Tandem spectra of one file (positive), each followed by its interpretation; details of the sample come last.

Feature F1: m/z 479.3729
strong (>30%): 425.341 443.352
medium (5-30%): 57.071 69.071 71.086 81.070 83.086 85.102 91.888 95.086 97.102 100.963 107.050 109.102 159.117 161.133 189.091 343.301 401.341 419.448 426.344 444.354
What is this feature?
Likely formula C29H50O5 ([M+H]+, ion C29H51O5+). (p = 0.93). It comes off at 405 s.
Peaks:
  57.071: C4H9+
  69.071: C5H9+
  71.086: C5H11+
  81.070: C6H9+
  83.086: C6H11+
  85.102: C6H13+
  95.086: C7H11+
  97.102: C7H13+
  107.050: C7H7O+
  109.102: C8H13+
  159.117: C12H15+
  161.133: C12H17+
  189.091: C12H13O2+
  343.301: C24H39O+
  425.341: C29H45O2+ (3 H2O lost)
  443.352: C29H47O3+ (2 H2O lost)

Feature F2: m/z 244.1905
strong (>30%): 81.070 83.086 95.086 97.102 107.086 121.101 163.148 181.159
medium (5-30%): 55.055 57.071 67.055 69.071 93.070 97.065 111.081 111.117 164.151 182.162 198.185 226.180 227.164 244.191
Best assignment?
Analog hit: Brassylic acid | O=C(O)CCCCCCCCCCCC(=O)O | [M+H]+ | delta -0.9840 | +HN -O. Likely C13H25NO3, observed as [M+H]+. Reads as O replaced by NH (such as acid to amide). Treat the relationship as a lead only. It comes off at 418 s.
Peaks:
  55.055: C4H7+
  57.071: C4H9+
  67.055: C5H7+
  69.071: C5H9+
  81.070: C6H9+
  83.086: C6H11+
  93.070: C7H9+
  95.086: C7H11+
  97.065: C6H9O+
  97.102: C7H13+
  107.086: C8H11+
  111.081: C7H11O+
  121.101: C9H13+
  163.148: C12H19+ (CH7NO3 lost)
  181.159: C12H21O+ (CH5NO2 lost)
  198.185: C12H24NO+ (CH2O2 lost)
  226.180: C13H24NO2+ (H2O lost)
  227.164: C13H23O3+ (NH3 lost)
  244.191: C13H26NO3+ precursor

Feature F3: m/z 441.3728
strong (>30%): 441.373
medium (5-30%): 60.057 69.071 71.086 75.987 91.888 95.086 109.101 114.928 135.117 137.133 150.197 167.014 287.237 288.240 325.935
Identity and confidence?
The ion is C30H49O2+. (p = 0.91). It comes off at 443 s.
Peaks:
  69.071: C5H9+
  71.086: C5H11+
  95.086: C7H11+
  109.101: C8H13+
  135.117: C10H15+
  137.133: C10H17+
  287.237: C20H31O+
  441.373: C30H49O2+ precursor
Candidates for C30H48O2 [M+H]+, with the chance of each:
  CC(C)CCCC(C)C1CCC2(C)C3=C(C(=O)CC12C)C1(C)CCC(=O)C(C)(C)C1CC3, p=0.16
  C=C(C)C(C)c1ccc(OC(CC(C(C)C)C(C)C)OCCC=CC2CCCCC2)cc1, p=0.10
  CC(=O)OC1=C(C)C2=CCC3C(CCC4(C)C(C(C)CCCC(C)C)CCC34)C2(C)CC1, p=0.08
  none of these, p=0.66

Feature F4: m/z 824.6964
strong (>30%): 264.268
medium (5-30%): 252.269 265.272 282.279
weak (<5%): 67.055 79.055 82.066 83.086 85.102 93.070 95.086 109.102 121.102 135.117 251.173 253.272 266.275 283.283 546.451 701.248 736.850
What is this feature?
Fragments are those of a hexosylceramide. Mass fits HexCer 18:1;O2/25:1, C49H93NO8, as [M+H]+. It comes off at 489 s.
Peaks:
  252.269: C17H34N+
  264.268: C18H34N+
  282.279: C18H36NO+

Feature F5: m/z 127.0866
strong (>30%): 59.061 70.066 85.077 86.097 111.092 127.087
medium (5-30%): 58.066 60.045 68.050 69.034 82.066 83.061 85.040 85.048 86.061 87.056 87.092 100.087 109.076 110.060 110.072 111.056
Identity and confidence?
The ion is C6H11N2O+. (p = 1.00). It comes off at 493 s.
Peaks:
  58.066: C3H8N+ (C3H3NO lost)
  59.061: C2H7N2+ (C4H4O lost)
  60.045: C2H6NO+ (C4H5N lost)
  68.050: C4H6N+ (C2H5NO lost)
  69.034: C4H5O+ (C2H6N2 lost)
  70.066: C4H8N+ (C2H3NO lost)
  82.066: C5H8N+ (CH3NO lost)
  83.061: C4H7N2+ (C2H4O lost)
  85.040: C3H5N2O+ (C3H6 lost)
  85.077: C4H9N2+ (C2H2O lost)
  86.061: C4H8NO+ (C2H3N lost)
  87.056: C3H7N2O+ (C3H4 lost)
  109.076: C6H9N2+ (H2O lost)
  110.060: C6H8NO+ (NH3 lost)
  111.056: C5H7N2O+ (CH4 lost)
  127.087: C6H11N2O+ precursor

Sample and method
Source: Homo sapiens
MS platform: Q Exactive
Study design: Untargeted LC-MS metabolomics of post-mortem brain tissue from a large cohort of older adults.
This injection: material: brain tissue
Project: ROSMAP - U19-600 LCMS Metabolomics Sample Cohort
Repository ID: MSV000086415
